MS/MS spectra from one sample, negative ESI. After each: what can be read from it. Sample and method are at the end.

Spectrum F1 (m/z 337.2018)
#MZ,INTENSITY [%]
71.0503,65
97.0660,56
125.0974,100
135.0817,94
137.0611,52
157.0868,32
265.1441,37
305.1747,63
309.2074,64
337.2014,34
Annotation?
Composition C19H29O5-; not identified further. Energy setting: 27.5.
Peak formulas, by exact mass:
- m/z 71.0503 C4H7O-
- m/z 97.0660 C6H9O-
- m/z 125.0974 C8H13O-
- m/z 135.0817 C9H11O-
- m/z 137.0611 C8H9O2-
- m/z 157.0868 C8H13O3-
- m/z 265.1441 C15H21O4-
- m/z 309.2074 C18H29O4-
- m/z 337.2014 C19H29O5- (precursor)

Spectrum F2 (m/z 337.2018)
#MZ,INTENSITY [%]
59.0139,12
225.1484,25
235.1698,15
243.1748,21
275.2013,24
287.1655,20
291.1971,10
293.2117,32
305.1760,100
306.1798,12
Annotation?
Composition C19H29O5-; not identified further. Energy setting: 27.5.
Peak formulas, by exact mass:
- m/z 59.0139 C2H3O2-
- m/z 275.2013 C18H27O2-
- m/z 287.1655 C18H23O3-
- m/z 291.1971 C18H27O3-
- m/z 305.1760 C18H25O4-

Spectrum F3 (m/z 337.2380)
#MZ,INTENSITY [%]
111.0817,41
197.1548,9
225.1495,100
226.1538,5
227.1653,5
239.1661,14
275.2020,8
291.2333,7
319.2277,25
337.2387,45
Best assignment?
Composition C20H33O4-; not identified further. Energy setting: 27.5.
Peak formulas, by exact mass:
- m/z 111.0817 C7H11O-
- m/z 197.1548 C12H21O2-
- m/z 225.1495 C13H21O3-
- m/z 227.1653 C13H23O3-
- m/z 239.1661 C14H23O3-
- m/z 275.2020 C18H27O2-
- m/z 291.2333 C19H31O2-
- m/z 319.2277 C20H31O3-
- m/z 337.2387 C20H33O4- (precursor)
